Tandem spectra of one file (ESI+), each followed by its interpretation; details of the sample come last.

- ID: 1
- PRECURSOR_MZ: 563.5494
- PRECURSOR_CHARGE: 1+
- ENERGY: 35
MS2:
mz 69.071; I 75.1; ann C5H9+
mz 71.086; I 33.9; ann C5H11+
mz 81.070; I 44.3; ann C6H9+
mz 83.086; I 100.0; ann C6H11+
mz 95.086; I 58.0; ann C7H11+
mz 97.065; I 28.5; ann C6H9O+
mz 97.102; I 99.9; ann C7H13+
mz 100.076; I 37.4; ann C5H10NO+
mz 109.101; I 34.2; ann C8H13+
mz 111.081; I 30.2; ann C7H11O+
mz 111.117; I 48.2; ann C8H15+
mz 114.091; I 38.2; ann C6H12NO+
mz 121.101; I 43.3; ann C9H13+
mz 135.117; I 46.7; ann C10H15+
mz 149.132; I 32.7; ann C11H17+
mz 247.242; I 33.8; ann C18H31+
mz 265.252; I 24.2; ann C18H33O+
mz 282.279; I 31.5; ann C18H36NO+
//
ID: Composition C36H71N2O2+; not identified further. Likely class: Fatty Acyls. Estimated probability 1.00. tR 104 s.

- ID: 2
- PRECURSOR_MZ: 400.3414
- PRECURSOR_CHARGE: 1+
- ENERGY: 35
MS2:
mz 60.082; I 7.6; ann C3H10N+
mz 85.029; I 100.0; ann C4H5O2+
mz 400.342; I 4.4; ann C23H46NO4+ (precursor)
//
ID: Composition C23H46NO4+; not identified further. Likely class: Fatty Acyls. Estimated probability 1.00. tR 119 s.

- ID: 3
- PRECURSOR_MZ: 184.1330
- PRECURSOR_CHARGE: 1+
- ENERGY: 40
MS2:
mz 67.055; I 13.7; ann C5H7+ (loss of C5H11NO2)
mz 69.071; I 49.0; ann C5H9+ (loss of C5H9NO2)
mz 79.055; I 20.9; ann C6H7+ (loss of C4H11NO2)
mz 81.070; I 34.1; ann C6H9+ (loss of C4H9NO2)
mz 83.086; I 14.9; ann C6H11+ (loss of C4H7NO2)
mz 86.061; I 17.8; ann C4H8NO+ (loss of C6H10O)
mz 93.070; I 51.9; ann C7H9+ (loss of C3H9NO2)
mz 95.086; I 18.4; ann C7H11+ (loss of C3H7NO2)
mz 97.065; I 14.6; ann C6H9O+ (loss of C4H9NO)
mz 97.102; I 56.1; ann C7H13+ (loss of C3H5NO2)
mz 100.076; I 18.1; ann C5H10NO+ (loss of C5H8O)
mz 107.086; I 22.7; ann C8H11+ (loss of C2H7NO2)
mz 121.101; I 100.0; ann C9H13+ (loss of CH5NO2)
mz 124.076; I 39.3; ann C7H10NO+ (loss of C3H8O)
mz 131.086; I 15.6; ann C10H11+ (loss of 2 H2O + NH3)
mz 138.128; I 43.2; ann C9H16N+ (loss of CH2O2)
mz 139.112; I 26.6; ann C9H15O+ (loss of CH3NO)
mz 184.134; I 22.4; ann C10H18NO2+ (precursor)
//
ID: Composition C10H18NO2+; not identified further. Estimated probability 1.00. tR 138 s.

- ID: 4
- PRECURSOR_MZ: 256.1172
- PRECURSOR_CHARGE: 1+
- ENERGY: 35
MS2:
mz 85.029; I 100.0; ann C4H5O2+ (loss of C8H13NO3)
mz 144.102; I 4.1; ann C7H14NO2+ (loss of C5H4O3)
mz 197.045; I 5.9; ann C9H9O5+ (loss of C3H9N)
mz 256.119; I 8.1; ann C12H18NO5+ (precursor)
//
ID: Composition C12H18NO5+; not identified further. Estimated probability 0.99. tR 210 s.

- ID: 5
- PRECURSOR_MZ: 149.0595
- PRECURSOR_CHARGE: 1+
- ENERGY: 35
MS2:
mz 65.039; I 13.8; ann C5H5+ (loss of C4H4O2)
mz 76.908; I 8.0
mz 79.055; I 21.6; ann C6H7+ (loss of C3H2O2)
mz 93.034; I 11.2; ann C6H5O+ (loss of C3H4O)
mz 93.070; I 22.8; ann C7H9+ (loss of C2O2)
mz 103.055; I 92.5; ann C8H7+ (loss of CH2O2)
mz 105.033; I 10.8; ann C7H5O+ (loss of C2H4O)
mz 107.050; I 46.7; ann C7H7O+ (loss of C2H2O)
mz 121.028; I 100.0; ann C7H5O2+ (loss of C2H4)
mz 121.039; I 16.5
mz 149.060; I 26.8; ann C9H9O2+ (precursor)
//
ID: Composition C9H9O2+; not identified further. Estimated probability 1.00. tR 233 s.

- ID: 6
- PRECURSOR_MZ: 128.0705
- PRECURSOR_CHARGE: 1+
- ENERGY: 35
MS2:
mz 57.070; I 23.1; ann C4H9+ (loss of C2HNO2)
mz 64.097; I 14.2
mz 70.066; I 37.7; ann C4H8N+ (loss of C2H2O2)
mz 74.097; I 44.2
mz 84.045; I 31.6; ann C4H6NO+ (loss of C2H4O)
mz 84.081; I 100.0; ann C5H10N+ (loss of CO2)
mz 86.006; I 29.7
mz 88.076; I 71.2
//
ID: Composition C6H10NO2+; not identified further. Estimated probability 0.99. tR 352 s.

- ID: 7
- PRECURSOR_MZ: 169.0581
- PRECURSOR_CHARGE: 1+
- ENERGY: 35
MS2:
mz 124.037; I 8.2; ann C4H7NNaO2+ (loss of CH3NO)
mz 151.048; I 100.0; ann C5H8N2NaO2+ (loss of H2O)
mz 152.032; I 37.8; ann C5H7NNaO3+ (loss of NH3)
mz 169.059; I 11.7; ann C5H10N2NaO3+ (precursor)
//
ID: Best structure, with high confidence: Glutamine, NC(=O)CCC(N)C(=O)O (C5H10N2O3, [M+Na]+). Likely class: Carboxylic acids and derivatives. Estimated probability 0.94. tR 410 s.
Structure candidates for C5H10N2O3 [M+Na]+, most likely first: Glutamine, NC(=O)CCC(N)C(=O)O 0.94; not listed 0.06

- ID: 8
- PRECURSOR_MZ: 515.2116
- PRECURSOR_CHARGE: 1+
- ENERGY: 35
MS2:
mz 104.107; I 100.0; ann C5H14NO+
mz 184.073; I 5.5; ann C5H15NO4P+
mz 258.110; I 27.3; ann C8H21NO6P+
//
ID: Composition C16H41N2O12P2+; not identified further. Estimated probability 0.95. tR 428 s.
Structure candidates for C8H20NO6P [2M+H]+, most likely first: Glycero-3-phosphocholine, C[N+](C)(C)CCOP(=O)([O-])OCC(O)CO 0.30; not listed 0.70

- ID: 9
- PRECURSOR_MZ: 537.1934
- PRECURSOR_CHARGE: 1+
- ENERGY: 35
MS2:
mz 86.097; I 10.5; ann C5H12N+
mz 104.107; I 62.0; ann C5H14NO+
mz 221.018; I 100.0
mz 280.092; I 35.8; ann C8H20NNaO6P+
//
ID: Composition C16H40N2NaO12P2+; not identified further. Likely class: Glycerophospholipids. Estimated probability 0.97. tR 428 s.
Structure candidates for C8H20NO6P [2M+Na]+, most likely first: Glycero-3-phosphocholine, C[N+](C)(C)CCOP(=O)([O-])OCC(O)CO 0.30; not listed 0.70

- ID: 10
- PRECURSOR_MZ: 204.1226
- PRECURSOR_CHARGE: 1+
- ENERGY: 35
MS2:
mz 60.081; I 10.1; ann C3H10N+ protonated trimethylamine
mz 84.045; I 9.6
mz 84.081; I 7.3; ann C5H10N+ (loss of C4H8O4)
mz 85.029; I 100.0; ann C4H5O2+ acylcarnitine marker
mz 126.055; I 11.2
mz 138.055; I 5.0
mz 141.102; I 4.4
mz 144.102; I 5.1; ann C7H14NO2+ (loss of C2H4O2)
mz 145.050; I 10.3; ann C6H9O4+ (loss of C3H9N)
mz 204.123; I 15.7; ann C9H18NO4+ (precursor)
//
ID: Putatively Acetylcarnitine (C9H17NO4, [M+H]+): [O-]C(=O)CC(C[N+](C)(C)C)OC(C)=O. Class: Fatty Acyls. tR 434 s.

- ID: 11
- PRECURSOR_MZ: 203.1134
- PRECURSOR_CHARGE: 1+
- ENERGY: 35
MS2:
mz 60.082; I 11.0; ann C3H10N+ (loss of C4H5N3O3)
mz 85.029; I 100.0; ann C4H5O2+ (loss of C3H10N4O)
mz 126.055; I 8.7; ann C6H8NO2+ (loss of CH7N3O)
mz 138.054; I 16.5
mz 144.066; I 5.0; ann C6H10NO3+ (loss of CH5N3)
mz 145.050; I 11.6
//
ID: Ion formula probably C7H15N4O3+. Estimated probability 0.57. tR 472 s.

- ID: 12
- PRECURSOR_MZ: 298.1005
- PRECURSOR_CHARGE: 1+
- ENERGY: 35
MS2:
mz 95.086; I 32.3; ann C7H11+
mz 136.062; I 100.0
mz 151.048; I 98.0; ann C5H8N2NaO2+ (loss of C5H9NO4)
mz 152.032; I 59.9; ann C5H7NNaO3+ (loss of C5H10N2O3)
mz 169.058; I 66.9; ann C5H10N2NaO3+ (loss of C5H7NO3)
mz 253.080; I 38.6; ann C9H14N2NaO5+ (loss of CH3NO)
//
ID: [M+Na]+ of C10H17N3O6: gamma-Glutamylglutamine, NC(=O)CCC(NC(=O)CCC(N)C(=O)O)C(=O)O, or an isomer much like it. Likely class: Carboxylic acids and derivatives. Estimated probability 0.91. tR 475 s.
Structure candidates for C10H17N3O6 [M+Na]+, most likely first: gamma-Glutamylglutamine, NC(=O)CCC(NC(=O)CCC(N)C(=O)O)C(=O)O 0.24; GEQ dipeptide, NC(CCC(=O)NC(=O)CCC(N)C(=O)O)C(=O)O 0.08; not listed 0.68

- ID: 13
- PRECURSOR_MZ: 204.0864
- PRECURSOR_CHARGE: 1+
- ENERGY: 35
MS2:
mz 60.045; I 5.5; ann C2H6NO+ (loss of C6H8O4)
mz 60.081; I 4.7; ann C3H10N+ (loss of C5H4O5)
mz 84.045; I 9.2; ann C4H6NO+ (loss of C4H8O4)
mz 85.029; I 49.4; ann C4H5O2+ (loss of C4H9NO3)
mz 96.045; I 15.9; ann C5H6NO+ (loss of C3H8O4)
mz 97.029; I 7.1; ann C5H5O2+ (loss of C3H9NO3)
mz 98.060; I 15.8; ann C5H8NO+ (loss of C3H6O4)
mz 109.029; I 5.9; ann C6H5O2+ (loss of C2H9NO3)
mz 126.055; I 41.2; ann C6H8NO2+ (loss of C2H6O3)
mz 127.039; I 4.8; ann C6H7O3+ (loss of C2H7NO2)
mz 138.055; I 100.0; ann C7H8NO2+ (loss of CH6O3)
mz 144.065; I 51.7; ann C6H10NO3+ (loss of C2H4O2)
mz 145.050; I 5.8; ann C6H9O4+ (loss of C2H5NO)
mz 168.065; I 7.8; ann C8H10NO3+ (loss of 2 H2O)
//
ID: Composition C8H14NO5+; not identified further. Estimated probability 1.00. tR 489 s.

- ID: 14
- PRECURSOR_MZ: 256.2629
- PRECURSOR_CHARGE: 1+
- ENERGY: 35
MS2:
mz 57.071; I 6.7; ann C4H9+ (loss of C12H25NO)
mz 88.076; I 21.4; ann C4H10NO+ (loss of C12H24)
mz 102.092; I 7.9; ann C5H12NO+ (loss of C11H22)
mz 142.927; I 6.1
mz 256.263; I 100.0; ann C16H34NO+ (precursor)
//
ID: C16H34NO+; most likely C16H33NO as [M+H]+. No structure assigned. Estimated probability 0.97. tR 1393 s.
Structure candidates for C16H33NO [M+H]+, most likely first: Palmitamide, CCCCCCCCCCCCCCCC(N)=O 0.44; 4-Dodecylmorpholine, CCCCCCCCCCCCN1CCOCC1 0.04; not listed 0.52

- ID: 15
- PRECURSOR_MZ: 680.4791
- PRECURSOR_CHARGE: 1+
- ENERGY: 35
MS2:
mz 71.095; I 15.6
mz 74.889; I 13.5
mz 101.066; I 14.2
mz 128.954; I 18.1
mz 301.362; I 20.7
mz 439.202; I 31.0; ann C26H32O4P+
mz 448.991; I 16.5
mz 495.266; I 100.0; ann C30H40O4P+ (loss of C12H27N)
//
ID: Composition C42H67NO4P+; not identified further. This ion alone may not settle the call. Estimated probability 0.91. tR 1410 s.

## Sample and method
Species: Mus musculus
Acquired on: Thermo Q Exactive Orbitrap
Run details: genotype: wild type; method: HILIC, polarity switching, 13C-glucose tracing; material: placenta; chromatography: HILIC; SeQuant ZIC-HILIC (150 x 2.1mm,5um)
Dataset: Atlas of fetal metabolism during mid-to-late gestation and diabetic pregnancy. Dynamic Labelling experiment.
